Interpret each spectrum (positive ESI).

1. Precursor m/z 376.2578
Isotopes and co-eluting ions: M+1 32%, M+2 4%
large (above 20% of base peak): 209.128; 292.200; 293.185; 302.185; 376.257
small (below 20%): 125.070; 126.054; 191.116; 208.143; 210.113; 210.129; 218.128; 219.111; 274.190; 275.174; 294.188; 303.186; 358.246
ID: The ion is C21H34N3O3+. Likely class: Benzene and substituted derivatives. Estimated probability 0.94. Elutes at 6.1 min. CE 28.
Peak formulas, by exact mass: 125.070 = C6H9N2O+; 126.054 = C6H8NO2+; 191.116 = C11H15N2O+ loss of C10H19NO2; 208.143 = C11H18N3O+ loss of C10H16O2; 209.128 = C11H17N2O2+ loss of C10H17NO; 218.128 = C12H16N3O+ loss of C9H18O2; 219.111 = C12H15N2O2+ loss of C9H19NO; 274.190 = C16H24N3O+ loss of C5H10O2; 275.174 = C16H23N2O2+ loss of C5H11NO; 292.200 = C16H26N3O2+ loss of C5H8O; 293.185 = C16H25N2O3+ loss of C5H9N; 302.185 = C17H24N3O2+ loss of C4H10O; 358.246 = C21H32N3O2+ loss of H2O; 376.257 = precursor

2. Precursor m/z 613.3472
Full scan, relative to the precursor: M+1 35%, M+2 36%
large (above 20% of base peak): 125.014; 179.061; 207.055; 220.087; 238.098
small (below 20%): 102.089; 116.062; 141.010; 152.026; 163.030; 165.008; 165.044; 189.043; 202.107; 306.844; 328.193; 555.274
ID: No confident match or formula. Elutes at 5.8 min. CE 46.6.

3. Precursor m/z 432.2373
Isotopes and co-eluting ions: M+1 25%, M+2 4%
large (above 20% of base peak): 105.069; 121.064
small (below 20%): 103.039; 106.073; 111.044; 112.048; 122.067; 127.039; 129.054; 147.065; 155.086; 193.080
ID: C24H34NO6+; most likely C24H30O6 as [M+NH4]+. No structure assigned. Estimated probability 0.98. Elutes at 5.3 min. CE 32.
Peak formulas, by exact mass: 105.069 = C8H9+; 111.044 = C6H7O2+; 121.064 = C8H9O+

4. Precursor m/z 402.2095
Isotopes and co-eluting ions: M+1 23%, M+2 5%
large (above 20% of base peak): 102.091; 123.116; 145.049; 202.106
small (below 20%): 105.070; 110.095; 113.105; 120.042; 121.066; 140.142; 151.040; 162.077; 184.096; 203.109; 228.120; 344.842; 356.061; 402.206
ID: C19H32NO8+; most likely C19H31NO8 as [M+H]+. No structure assigned. Likely class: Carboxylic acids and derivatives. Estimated probability 0.94. Elutes at 4.4 min. CE 30.
Peak formulas, by exact mass: 102.091 = C5H12NO+; 110.095 = C7H12N+; 123.116 = C9H15+; 140.142 = C9H18N+; 145.049 = C6H9O4+; 184.096 = C9H14NO3+; 202.106 = C9H16NO4+; 402.206 = precursor
Chance of each structure for C19H31NO8 [M+H]+: CC1(C)CC(OC(=O)CCC(=O)O)CC(C)(C)N1CCOC(=O)CCC(=O)O (in silico): 22%; other: 78%

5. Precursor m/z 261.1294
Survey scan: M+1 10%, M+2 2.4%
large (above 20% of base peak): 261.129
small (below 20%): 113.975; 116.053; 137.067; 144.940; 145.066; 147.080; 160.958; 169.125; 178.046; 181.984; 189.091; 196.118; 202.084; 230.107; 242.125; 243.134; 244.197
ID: Unknown. Elutes at 4.7 min. CE 18.

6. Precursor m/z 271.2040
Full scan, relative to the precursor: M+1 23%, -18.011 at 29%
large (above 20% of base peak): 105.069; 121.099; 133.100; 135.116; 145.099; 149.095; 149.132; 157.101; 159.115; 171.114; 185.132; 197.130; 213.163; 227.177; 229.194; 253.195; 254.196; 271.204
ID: The ion is C19H27O+. Estimated probability 1.00. Elutes at 5.6 min. CE 19.
Peak formulas, by exact mass: 105.069 = C8H9+ loss of C11H18O; 133.100 = C10H13+ loss of C9H14O; 135.116 = C10H15+ loss of C9H12O; 149.095 = C10H13O+ loss of C9H14; 149.132 = C11H17+ loss of C8H10O; 157.101 = C12H13+ loss of C7H14O; 159.115 = C12H15+ loss of C7H12O; 185.132 = C14H17+ loss of C5H10O; 213.163 = C16H21+ loss of C3H6O; 227.177 = C17H23+ loss of C2H4O; 229.194 = C17H25+ loss of C2H2O; 253.195 = C19H25+ loss of H2O; 271.204 = precursor

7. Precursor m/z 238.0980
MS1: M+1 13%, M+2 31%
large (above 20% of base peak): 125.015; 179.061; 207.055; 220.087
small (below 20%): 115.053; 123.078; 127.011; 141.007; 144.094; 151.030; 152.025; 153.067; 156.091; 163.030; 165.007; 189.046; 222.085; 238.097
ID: [M+H]+ of C13H16ClNO: Ketamine, CNC1(c2ccccc2Cl)CCCCC1=O. Likely class: Benzene and substituted derivatives. Estimated probability 0.94. Elutes at 5.6 min. CE 17.
Peak formulas, by exact mass: 125.015 = C7H6Cl+ chlorobenzyl; 152.025 = C8H7ClN+ loss of C5H10O; 163.030 = C10H8Cl+ loss of C3H9NO; 179.061 = C11H12Cl+ loss of C2H5NO; 189.046 = C12H10Cl+ loss of CH7NO; 207.055 = C12H12ClO+ loss of CH5N; 220.087 = C13H15ClN+ loss of H2O; 238.097 = precursor
Chance of each structure for C13H16ClNO [M+H]+: Ketamine, CNC1(c2ccccc2Cl)CCCCC1=O: 94%; other: 6%

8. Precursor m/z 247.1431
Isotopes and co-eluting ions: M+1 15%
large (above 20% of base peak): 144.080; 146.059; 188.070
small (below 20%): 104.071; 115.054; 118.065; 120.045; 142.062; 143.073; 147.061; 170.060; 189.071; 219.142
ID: The ion is C14H19N2O2+. Likely class: Carboxylic acids and derivatives. Estimated probability 1.00. Elutes at 4.6 min. CE 17.
Peak formulas, by exact mass: 115.054 = C9H7+ loss of C5H12N2O2; 118.065 = C8H8N+ loss of C6H11NO2; 144.080 = C10H10N+ loss of C4H9NO2; 146.059 = C9H8NO+ loss of C5H11NO; 188.070 = C11H10NO2+ loss of C3H9N

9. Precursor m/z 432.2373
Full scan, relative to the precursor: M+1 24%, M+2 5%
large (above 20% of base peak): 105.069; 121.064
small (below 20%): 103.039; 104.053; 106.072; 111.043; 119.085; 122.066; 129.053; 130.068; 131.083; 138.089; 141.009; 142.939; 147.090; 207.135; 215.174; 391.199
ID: C24H34NO6+; most likely C24H30O6 as [M+NH4]+. No structure assigned. Estimated probability 0.93. Elutes at 5.0 min. CE 32.
Peak formulas, by exact mass: 103.039 = C4H7O3+; 105.069 = C8H9+; 111.043 = C6H7O2+; 119.085 = C9H11+; 121.064 = C8H9O+; 129.053 = C6H9O3+

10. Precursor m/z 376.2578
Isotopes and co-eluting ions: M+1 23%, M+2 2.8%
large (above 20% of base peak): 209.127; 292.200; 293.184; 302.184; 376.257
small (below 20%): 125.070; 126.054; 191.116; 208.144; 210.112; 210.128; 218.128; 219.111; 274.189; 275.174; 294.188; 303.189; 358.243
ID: The ion is C21H34N3O3+. Likely class: Benzene and substituted derivatives. Estimated probability 0.94. Elutes at 5.7 min. CE 28.
Peak formulas, by exact mass: 125.070 = C6H9N2O+; 126.054 = C6H8NO2+; 191.116 = C11H15N2O+ loss of C10H19NO2; 208.144 = C11H18N3O+ loss of C10H16O2; 209.127 = C11H17N2O2+ loss of C10H17NO; 210.112 = C11H16NO3+ loss of C10H18N2; 218.128 = C12H16N3O+ loss of C9H18O2; 219.111 = C12H15N2O2+ loss of C9H19NO; 274.189 = C16H24N3O+ loss of C5H10O2; 275.174 = C16H23N2O2+ loss of C5H11NO; 292.200 = C16H26N3O2+ loss of C5H8O; 293.184 = C16H25N2O3+ loss of C5H9N; 302.184 = C17H24N3O2+ loss of C4H10O; 376.257 = precursor

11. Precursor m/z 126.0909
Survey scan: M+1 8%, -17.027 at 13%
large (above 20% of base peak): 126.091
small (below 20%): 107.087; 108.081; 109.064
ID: The ion is C7H12NO+. Estimated probability 0.97. Elutes at 4.7 min. CE 8.
Peak formulas, by exact mass: 109.064 = C7H9O+ loss of NH3; 126.091 = precursor

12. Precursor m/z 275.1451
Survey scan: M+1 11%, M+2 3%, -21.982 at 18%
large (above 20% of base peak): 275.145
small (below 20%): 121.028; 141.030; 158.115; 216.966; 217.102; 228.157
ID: Unassigned. Elutes at 4.7 min. CE 20.

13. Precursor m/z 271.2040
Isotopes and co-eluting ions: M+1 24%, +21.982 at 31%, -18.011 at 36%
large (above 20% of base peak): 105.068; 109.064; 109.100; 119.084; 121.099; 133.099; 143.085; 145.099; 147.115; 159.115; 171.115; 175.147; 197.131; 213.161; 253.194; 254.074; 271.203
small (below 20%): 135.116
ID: The ion is C19H27O+. Likely class: Steroids and steroid derivatives. Estimated probability 1.00. Elutes at 5.9 min. CE 19.
Peak formulas, by exact mass: 105.068 = C8H9+ loss of C11H18O; 109.064 = C7H9O+ loss of C12H18; 109.100 = C8H13+ loss of C11H14O; 135.116 = C10H15+ loss of C9H12O; 143.085 = C11H11+ loss of C8H16O; 145.099 = C11H13+ loss of C8H14O; 159.115 = C12H15+ loss of C7H12O; 171.115 = C13H15+ loss of C6H12O; 175.147 = C13H19+ loss of C6H8O; 197.131 = C15H17+ loss of C4H10O; 213.161 = C16H21+ loss of C3H6O; 253.194 = C19H25+ loss of H2O; 271.203 = precursor

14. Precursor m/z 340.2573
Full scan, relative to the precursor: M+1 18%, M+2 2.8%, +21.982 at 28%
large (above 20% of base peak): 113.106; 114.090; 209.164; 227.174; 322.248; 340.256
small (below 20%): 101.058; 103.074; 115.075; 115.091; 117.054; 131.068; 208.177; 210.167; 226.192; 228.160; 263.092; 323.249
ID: C18H34N3O3+; most likely C18H33N3O3 as [M+H]+. No structure assigned. Likely class: Lactams. Estimated probability 0.89. Elutes at 5.6 min. CE 25.
Peak formulas, by exact mass: 103.074 = C5H11O2+; 113.106 = C6H13N2+; 114.090 = C6H12NO+; 117.054 = C5H9O3+; 209.164 = C12H21N2O+ loss of C6H13NO2; 227.174 = C12H23N2O2+ loss of C6H11NO; 322.248 = C18H32N3O2+ loss of H2O; 340.256 = precursor
Chance of each structure for C18H33N3O3 [M+H]+: O=C1CCCCCNC(=O)CCCCCNC(=O)CCCCCN1: 56%; other: 44%

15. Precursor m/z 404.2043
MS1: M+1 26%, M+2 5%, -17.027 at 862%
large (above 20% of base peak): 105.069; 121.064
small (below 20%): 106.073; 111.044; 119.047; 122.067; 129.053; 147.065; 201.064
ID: C22H30NO6+; most likely C22H26O6 as [M+NH4]+. No structure assigned. Estimated probability 0.95. Elutes at 5.6 min. CE 30.
Peak formulas, by exact mass: 105.069 = C8H9+; 111.044 = C6H7O2+; 121.064 = C8H9O+; 129.053 = C6H9O3+
Chance of each structure for C22H26O6 [M+NH4]+: Cc1ccc(C2OC3COC(c4ccc(C)cc4)OC3C(C(O)CO)O2)cc1: 47%; Cc1ccc(C2OCC(C(O)C(O)C3COC(c4ccc(C)cc4)O3)O2)cc1: 9%; Cc1ccccc1C1OC2COC(c3ccccc3C)OC2C(C(O)CO)O1: 4%; Cc1ccc(C2OCC(C3OC(c4ccc(C)cc4)OC3C(O)CO)O2)cc1: 3%; other: 37%

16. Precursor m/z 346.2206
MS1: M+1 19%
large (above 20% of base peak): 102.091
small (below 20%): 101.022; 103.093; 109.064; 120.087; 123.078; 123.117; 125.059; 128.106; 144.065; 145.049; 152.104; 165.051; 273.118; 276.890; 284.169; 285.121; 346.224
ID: C17H32NO6+; most likely C17H31NO6 as [M+H]+. No structure assigned. Estimated probability 0.94. Elutes at 4.6 min. CE 25.
Peak formulas, by exact mass: 102.091 = C5H12NO+; 123.117 = C9H15+; 128.106 = C7H14NO+; 145.049 = C6H9O4+; 346.224 = precursor
Chance of each structure for C17H31NO6 [M+H]+: CC1(C)CC(OC(=O)CCC(=O)OCCO)CC(C)(C)N1CCO (in silico): 16%; CC1(C)CC(OCCOC(=O)CCC(=O)O)CC(C)(C)N1CCO (in silico): 5%; other: 79%

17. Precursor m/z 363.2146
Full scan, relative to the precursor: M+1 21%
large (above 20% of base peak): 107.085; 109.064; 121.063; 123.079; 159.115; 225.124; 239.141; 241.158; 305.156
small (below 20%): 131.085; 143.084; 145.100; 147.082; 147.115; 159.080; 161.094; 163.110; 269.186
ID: Formula C21H30O5, ion [M+H]+. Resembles Hydrocortisone (CC12CCC(=O)C=C1CCC1C2C(O)CC2(C)C1CCC2(O)C(=O)CO) but not peak for peak; possibly an isomer. (Steroids and steroid derivatives). Elutes at 4.8 min. CE 27.
Peak formulas, by exact mass: 107.085 = C8H11+; 109.064 = C7H9O+; 121.063 = C8H9O+; 123.079 = C8H11O+; 131.085 = C10H11+; 143.084 = C11H11+; 145.100 = C11H13+; 147.115 = C11H15+; 159.080 = C11H11O+; 163.110 = C11H15O+; 241.158 = C17H21O+ loss of C4H10O4

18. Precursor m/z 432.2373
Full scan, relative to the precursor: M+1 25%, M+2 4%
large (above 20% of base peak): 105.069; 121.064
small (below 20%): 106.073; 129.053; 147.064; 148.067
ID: C24H34NO6+; most likely C24H30O6 as [M+NH4]+. No structure assigned. Estimated probability 0.99. Elutes at 5.5 min. CE 32.
Peak formulas, by exact mass: 105.069 = C8H9+; 121.064 = C8H9O+

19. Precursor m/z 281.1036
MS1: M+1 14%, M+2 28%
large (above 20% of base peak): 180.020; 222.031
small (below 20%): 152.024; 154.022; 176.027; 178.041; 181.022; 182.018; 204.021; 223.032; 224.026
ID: The ion is C14H18ClN2O2+. Likely class: Carboxylic acids and derivatives. Estimated probability 0.94. Elutes at 4.5 min. CE 20.
Peak formulas, by exact mass: 178.041 = C10H9ClN+ loss of C4H9NO2; 180.020 = C9H7ClNO+ loss of C5H11NO; 222.031 = C11H9ClNO2+ loss of C3H9N

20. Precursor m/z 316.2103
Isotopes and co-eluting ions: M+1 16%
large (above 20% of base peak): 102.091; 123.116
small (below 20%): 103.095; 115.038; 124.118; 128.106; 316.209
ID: C16H30NO5+; most likely C16H29NO5 as [M+H]+. No structure assigned. Likely class: Fatty Acyls. Estimated probability 0.90. Elutes at 5.2 min. CE 23.
Peak formulas, by exact mass: 102.091 = C5H12NO+; 115.038 = C5H7O3+; 123.116 = C9H15+ loss of C7H15NO5; 128.106 = C7H14NO+ loss of C9H16O4; 316.209 = precursor
Chance of each structure for C16H29NO5 [M+H]+: COC(=O)CCC(=O)OCCN1C(C)(C)CC(O)CC1(C)C: 8%; CC1(C)CC(OC(=O)CCCC(=O)O)CC(C)(C)N1CCO (in silico): 3%; COC(=O)CCC(=O)OC1CC(C)(C)N(CCO)C(C)(C)C1 (in silico): 3%; other: 86%

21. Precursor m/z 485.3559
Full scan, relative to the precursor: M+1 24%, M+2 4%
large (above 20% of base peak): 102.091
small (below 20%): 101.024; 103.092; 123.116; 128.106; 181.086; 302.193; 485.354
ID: C26H49N2O6+; most likely C26H48N2O6 as [M+H]+. No structure assigned. Likely class: Piperidines. Estimated probability 0.97. Elutes at 5.7 min. CE 36.
Peak formulas, by exact mass: 102.091 = C5H12NO+; 123.116 = C9H15+; 128.106 = C7H14NO+; 302.193 = C15H28NO5+ loss of C11H21NO; 485.354 = precursor
Chance of each structure for C26H48N2O6 [M+H]+: CC1(C)CC(OC(=O)CCC(=O)OC2CC(C)(C)N(CCO)C(C)(C)C2)CC(C)(C)N1CCO: 59%; CCON1C(C)(C)CC(OC(=O)CCC(=O)OC2CC(C)(C)N(OCC)C(C)(C)C2)CC1(C)C: 4%; other: 37%

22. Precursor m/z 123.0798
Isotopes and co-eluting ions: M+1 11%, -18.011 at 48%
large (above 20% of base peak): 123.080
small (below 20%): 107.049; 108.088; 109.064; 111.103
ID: The ion is C8H11O+. Possibly formed in the source. Estimated probability 1.00. Elutes at 4.6 min. CE 7.
Peak formulas, by exact mass: 107.049 = C7H7O+ loss of CH4; 109.064 = C7H9O+ loss of CH2; 123.080 = precursor

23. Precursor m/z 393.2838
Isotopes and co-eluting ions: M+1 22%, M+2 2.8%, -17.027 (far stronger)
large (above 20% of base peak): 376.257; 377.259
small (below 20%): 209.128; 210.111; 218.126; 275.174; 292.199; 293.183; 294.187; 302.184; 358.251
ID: C21H37N4O3+; most likely C21H33N3O3 as [M+NH4]+. No structure assigned. Likely class: Benzene and substituted derivatives. Estimated probability 0.90. Elutes at 6.0 min. CE 29.
Peak formulas, by exact mass: 292.199 = C16H26N3O2+ loss of C5H11NO; 293.183 = C16H25N2O3+ loss of C5H12N2; 376.257 = C21H34N3O3+ loss of NH3
Chance of each structure for C21H33N3O3 [M+NH4]+: CC(C)(C)C(=O)Nc1cc(NC(=O)C(C)(C)C)cc(NC(=O)C(C)(C)C)c1: 55%; N-[3,5-bis(2-methylbutanoylamino)phenyl]-2-methylbutanamide, CCC(C)C(=O)Nc1cc(NC(=O)C(C)CC)cc(NC(=O)C(C)CC)c1: 5%; other: 40%

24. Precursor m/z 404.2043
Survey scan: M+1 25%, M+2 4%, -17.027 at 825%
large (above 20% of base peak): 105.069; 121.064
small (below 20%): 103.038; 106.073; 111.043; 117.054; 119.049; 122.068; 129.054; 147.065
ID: C22H30NO6+; most likely C22H26O6 as [M+NH4]+. No structure assigned. Estimated probability 0.95. Elutes at 5.5 min. CE 30.
Peak formulas, by exact mass: 105.069 = C8H9+; 111.043 = C6H7O2+; 119.049 = C8H7O+; 121.064 = C8H9O+; 129.054 = C6H9O3+
Chance of each structure for C22H26O6 [M+NH4]+: Cc1ccc(C2OC3COC(c4ccc(C)cc4)OC3C(C(O)CO)O2)cc1: 47%; Cc1ccc(C2OCC(C(O)C(O)C3COC(c4ccc(C)cc4)O3)O2)cc1: 9%; Cc1ccccc1C1OC2COC(c3ccccc3C)OC2C(C(O)CO)O1: 4%; Cc1ccc(C2OCC(C3OC(c4ccc(C)cc4)OC3C(O)CO)O2)cc1: 3%; other: 37%

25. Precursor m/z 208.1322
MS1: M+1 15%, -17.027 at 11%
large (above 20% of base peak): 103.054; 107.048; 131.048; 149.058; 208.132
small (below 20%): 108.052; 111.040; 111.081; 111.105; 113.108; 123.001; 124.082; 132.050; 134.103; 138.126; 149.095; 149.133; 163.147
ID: The ion is C12H18NO2+. Estimated probability 0.99. Elutes at 4.6 min. CE 14.
Peak formulas, by exact mass: 103.054 = C8H7+ loss of C4H11NO2; 107.048 = C7H7O+ loss of C5H11NO; 111.081 = C7H11O+ loss of C5H7NO; 131.048 = C9H7O+ loss of C3H11NO; 138.126 = C9H16N+ loss of C3H2O2; 149.058 = C9H9O2+ loss of C3H9N; 149.095 = C10H13O+ loss of C2H5NO; 208.132 = precursor

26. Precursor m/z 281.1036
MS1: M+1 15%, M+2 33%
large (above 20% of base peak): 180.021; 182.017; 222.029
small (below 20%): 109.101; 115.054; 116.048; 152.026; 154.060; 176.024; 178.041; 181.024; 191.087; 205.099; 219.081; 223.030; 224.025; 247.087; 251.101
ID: The ion is C14H18ClN2O2+. Likely class: Carboxylic acids and derivatives. Estimated probability 0.94. Elutes at 4.7 min. CE 20.
Peak formulas, by exact mass: 109.101 = C8H13+ loss of C6H5ClN2O2; 176.024 = C10H7ClN+ loss of C4H11NO2; 178.041 = C10H9ClN+ loss of C4H9NO2; 180.021 = C9H7ClNO+ loss of C5H11NO; 222.029 = C11H9ClNO2+ loss of C3H9N

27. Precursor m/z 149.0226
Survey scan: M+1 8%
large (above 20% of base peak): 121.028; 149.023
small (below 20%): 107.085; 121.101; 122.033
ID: The ion is C8H5O3+. Estimated probability 0.97. Elutes at 4.7 min. CE 9.
Peak formulas, by exact mass: 121.028 = C7H5O2+ loss of CO; 149.023 = precursor

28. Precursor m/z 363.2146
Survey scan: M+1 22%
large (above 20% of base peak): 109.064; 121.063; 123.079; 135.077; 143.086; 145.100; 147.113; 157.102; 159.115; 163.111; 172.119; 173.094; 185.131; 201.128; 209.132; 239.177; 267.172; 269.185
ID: Hydrocortisone, CC12CCC(=O)C=C1CCC1C2C(O)CC2(C)C1CCC2(O)C(=O)CO or a close isomer (C21H30O5, [M+H]+). Likely class: Steroids and steroid derivatives. Estimated probability 0.94. Elutes at 4.7 min. CE 27.
Peak formulas, by exact mass: 109.064 = C7H9O+; 121.063 = C8H9O+; 123.079 = C8H11O+; 145.100 = C11H13+; 159.115 = C12H15+; 163.111 = C11H15O+; 173.094 = C12H13O+ loss of C9H18O4; 185.131 = C14H17+ loss of C7H14O5; 239.177 = C18H23+ loss of C3H8O5; 267.172 = C19H23O+ loss of C2H8O4
Chance of each structure for C21H30O5 [M+H]+: Hydrocortisone, CC12CCC(=O)C=C1CCC1C2C(O)CC2(C)C1CCC2(O)C(=O)CO: 44%; CC12CCC(=O)C=C1CCC1(O)C2CCC2(C)C1CCC2(O)C(=O)CO: 9%; 18-hydroxycorticosterone, CC12CCC(=O)C=C1CCC1C2C(O)CC2(CO)C(C(=O)CO)CCC12: 8%; CC12CCC(=O)C=C1CCC1C3CCC(O)(C(=O)CO)C3(C)CCC12O: 7%; CC12CCC(=O)C=C1CCC1C2CCC2(C)C1C(O)CC2(O)C(=O)CO: 4%; other: 28%

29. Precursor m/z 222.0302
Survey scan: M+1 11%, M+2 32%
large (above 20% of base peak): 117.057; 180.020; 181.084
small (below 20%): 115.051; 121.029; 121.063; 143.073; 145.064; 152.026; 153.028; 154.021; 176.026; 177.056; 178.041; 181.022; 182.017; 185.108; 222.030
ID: The ion is C11H9ClNO2+. Estimated probability 0.97. Elutes at 4.6 min. CE 15.3.
Peak formulas, by exact mass: 117.057 = C8H7N+•; 121.029 = C7H5O2+ loss of C4H4ClN; 145.064 = C10H9O+ loss of CClNO; 152.026 = C8H7ClN+ loss of C3H2O2; 176.026 = C10H7ClN+ loss of CH2O2; 178.041 = C10H9ClN+ loss of CO2; 180.020 = C9H7ClNO+ loss of C2H2O; 222.030 = precursor

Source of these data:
Species: Homo sapiens
MS platform: Agilent 6550 QTOF
Material: follicular fluid
Method: RPLC positive mode
This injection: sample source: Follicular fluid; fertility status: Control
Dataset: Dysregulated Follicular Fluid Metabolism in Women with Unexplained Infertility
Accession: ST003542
